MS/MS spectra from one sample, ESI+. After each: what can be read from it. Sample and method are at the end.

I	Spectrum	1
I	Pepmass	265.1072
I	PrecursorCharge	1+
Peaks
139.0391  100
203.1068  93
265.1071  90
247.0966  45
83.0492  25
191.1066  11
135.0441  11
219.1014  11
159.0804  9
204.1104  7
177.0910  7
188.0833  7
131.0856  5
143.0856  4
Assigned ions: 203.1068 C13H15O2+, 139.0391 C7H7O3+. C14H17O5+; most likely C14H16O5 as [M+H]+. No structure assigned. It comes off at 4.5 min.
Structure candidates for C14H16O5 [M+H]+, most likely first: Infectopyrone, COc1cc(C(C)=CC(C)=CC(=O)O)oc(=O)c1C 0.24; COc1cc(C(C)C2OC(=O)C=C2C)oc(=O)c1C 0.09; none of these 0.67

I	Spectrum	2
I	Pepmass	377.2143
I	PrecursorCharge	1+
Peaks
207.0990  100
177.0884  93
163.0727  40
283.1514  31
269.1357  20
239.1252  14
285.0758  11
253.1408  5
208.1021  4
Main product ions: 283.1514 C11H19N6O3+, 207.0990 C8H11N6O+, 177.0884 C7H9N6+, 163.0727 C6H7N6+. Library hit: C(OC)N(COC)c1nc(N(CO)COC)nc(N(COC)COC)n1; C14H28N6O6; [M+H]+. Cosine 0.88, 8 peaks. It comes off at 4.3 min.

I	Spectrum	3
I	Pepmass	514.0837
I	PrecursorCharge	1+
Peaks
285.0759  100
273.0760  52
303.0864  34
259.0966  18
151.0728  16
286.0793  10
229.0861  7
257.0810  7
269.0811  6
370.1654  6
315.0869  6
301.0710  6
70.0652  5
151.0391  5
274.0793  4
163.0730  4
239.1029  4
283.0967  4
No confident match or formula. It comes off at 4.4 min.

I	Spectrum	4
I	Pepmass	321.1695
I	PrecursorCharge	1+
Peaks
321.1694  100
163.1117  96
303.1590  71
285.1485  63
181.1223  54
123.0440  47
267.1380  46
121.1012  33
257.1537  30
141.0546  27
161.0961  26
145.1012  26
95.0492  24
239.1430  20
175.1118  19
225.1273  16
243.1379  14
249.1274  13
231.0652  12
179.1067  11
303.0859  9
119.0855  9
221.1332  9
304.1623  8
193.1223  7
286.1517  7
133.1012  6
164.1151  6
C18H25O5+; most likely C18H24O5 as [M+H]+. No structure assigned. It comes off at 4.5 min.
Structure candidates for C18H24O5 [M+H]+, most likely first: CC12CCC3C(CCC4(O)C(O)C(=O)C=CC34O)C1CCC2=O 0.04; Tricycloalternarene L, CC(CCC(=O)O)C1=CCC2(C)OC3=C(CC12)C(=O)CCC3O 0.03; Tricycloalternarene a, CC(CCC(=O)O)C1=CCC2(C)OC3=C(CC12)C(=O)C(O)CC3 0.03; none of these 0.90

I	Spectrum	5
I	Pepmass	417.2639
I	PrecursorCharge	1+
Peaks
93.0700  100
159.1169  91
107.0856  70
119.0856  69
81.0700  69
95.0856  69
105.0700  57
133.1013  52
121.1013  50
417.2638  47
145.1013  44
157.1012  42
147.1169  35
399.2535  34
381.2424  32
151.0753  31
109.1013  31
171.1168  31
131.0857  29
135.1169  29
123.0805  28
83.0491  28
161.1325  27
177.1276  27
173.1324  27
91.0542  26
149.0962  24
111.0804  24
C25H37O5+; most likely C25H36O5 as [M+H]+. No structure assigned. It comes off at 4.4 min.

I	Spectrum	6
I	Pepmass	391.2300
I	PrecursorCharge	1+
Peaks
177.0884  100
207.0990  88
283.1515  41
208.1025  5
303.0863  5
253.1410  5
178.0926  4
Fragments: 207.0990 C8H11N6O+, 177.0884 C7H9N6+. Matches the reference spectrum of Hexa(methoxymethyl)melamine. Formula C15H30N6O6, ion [M+H]+, structure COCN(COC)c1nc(N(COC)COC)nc(N(COC)COC)n1. Compound class: Organonitrogen compounds. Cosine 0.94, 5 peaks. It comes off at 4.4 min.

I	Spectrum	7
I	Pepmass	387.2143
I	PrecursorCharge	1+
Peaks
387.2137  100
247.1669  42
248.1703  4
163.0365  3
Assigned ions: 247.1669 C14H24NaO2+, 163.0365 C7H8NaO3+. C21H32NaO5+; most likely C21H32O5 as [M+Na]+. No structure assigned. It comes off at 4.4 min.
Structure candidates for C21H32O5 [M+Na]+, most likely first: Talarolutin B, CC1CC(=O)C2=C(O1)OC1(C)CCC3C(C)(C)C(O)CC(O)C3(C)C1C2 0.22; Tricycloalternarene 6a, CC(CCC(O)C(C)(C)O)C1=CCC2(C)OC3=C(CC12)C(=O)CCC3O 0.11; Tricycloalternarene E, CC(CO)CCCC(C)C1=CCC2(C)OC3=C(CC12O)C(=O)C(O)CC3 0.11; Tricycloalternarene 6b, CC(CCC(O)C(C)(C)O)C1=CCC2(C)OC3=C(CC12)C(=O)C(O)CC3 0.08; none of these 0.48

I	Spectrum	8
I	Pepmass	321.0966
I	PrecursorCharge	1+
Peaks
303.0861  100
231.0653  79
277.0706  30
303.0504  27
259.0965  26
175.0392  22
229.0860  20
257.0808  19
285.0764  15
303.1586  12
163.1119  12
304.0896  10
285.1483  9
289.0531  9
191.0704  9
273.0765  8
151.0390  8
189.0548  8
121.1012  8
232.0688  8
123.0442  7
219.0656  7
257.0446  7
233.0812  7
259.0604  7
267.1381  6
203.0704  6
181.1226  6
Fragments: 303.0861 C16H15O6+, 277.0706 C14H13O6+, 231.0653 C13H11O4+. C16H17O7+; most likely C16H16O7 as [M+H]+. No structure assigned. It comes off at 4.4 min.

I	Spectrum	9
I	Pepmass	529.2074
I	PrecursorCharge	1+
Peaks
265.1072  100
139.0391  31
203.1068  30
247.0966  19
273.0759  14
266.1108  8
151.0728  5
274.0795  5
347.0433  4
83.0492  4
Fragment formulas: 265.1072 C14H17O5+, 247.0966 C14H15O4+, 203.1068 C13H15O2+, 139.0391 C7H7O3+. Ion formula C28H33O10+; adduct and structure open. It comes off at 4.3 min.

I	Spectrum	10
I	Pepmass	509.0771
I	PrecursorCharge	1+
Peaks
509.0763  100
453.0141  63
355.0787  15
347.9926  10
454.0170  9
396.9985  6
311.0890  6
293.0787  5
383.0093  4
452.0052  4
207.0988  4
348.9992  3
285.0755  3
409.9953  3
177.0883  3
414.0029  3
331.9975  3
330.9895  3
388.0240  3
No confident match or formula. It comes off at 4.5 min.

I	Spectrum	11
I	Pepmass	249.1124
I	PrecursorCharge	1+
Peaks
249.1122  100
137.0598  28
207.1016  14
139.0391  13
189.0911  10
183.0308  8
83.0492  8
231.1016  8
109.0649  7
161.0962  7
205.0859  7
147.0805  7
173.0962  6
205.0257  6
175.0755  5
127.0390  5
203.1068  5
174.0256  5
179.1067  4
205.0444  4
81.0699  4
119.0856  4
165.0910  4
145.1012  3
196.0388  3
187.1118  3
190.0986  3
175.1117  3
Peaks explained: 207.1016 C12H15O3+, 137.0598 C8H9O2+. C14H17O4+; most likely C14H16O4 as [M+H]+. No structure assigned. It comes off at 4.4 min.
Structure candidates for C14H16O4 [M+H]+, most likely first: nigerapyrone D, COc1cc(C=CC(C)=CC(C)=O)oc(=O)c1C 0.07; COc1cc(=O)oc(C=CC(C)=CC(C)=O)c1C (in silico) 0.03; none of these 0.90

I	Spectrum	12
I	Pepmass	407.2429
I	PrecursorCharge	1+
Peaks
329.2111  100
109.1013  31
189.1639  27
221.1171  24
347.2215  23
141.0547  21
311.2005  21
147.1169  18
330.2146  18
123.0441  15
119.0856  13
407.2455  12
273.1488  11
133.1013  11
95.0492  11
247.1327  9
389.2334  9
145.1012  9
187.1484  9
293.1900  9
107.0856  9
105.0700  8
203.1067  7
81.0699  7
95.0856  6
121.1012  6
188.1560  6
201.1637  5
Assigned ions: 329.2111 C21H29O3+, 189.1639 C14H21+, 109.1013 C8H13+. C23H35O6+; most likely C23H34O6 as [M+H]+. No structure assigned. It comes off at 4.4 min.

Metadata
Species: Alternaria
Acquired on: Q Exactive
Preparation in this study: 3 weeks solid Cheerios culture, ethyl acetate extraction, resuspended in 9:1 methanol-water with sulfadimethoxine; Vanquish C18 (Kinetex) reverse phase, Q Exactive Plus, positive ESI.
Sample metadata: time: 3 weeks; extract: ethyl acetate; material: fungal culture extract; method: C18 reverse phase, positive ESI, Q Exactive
Study: Chemical and Genetic Fungal Diversity
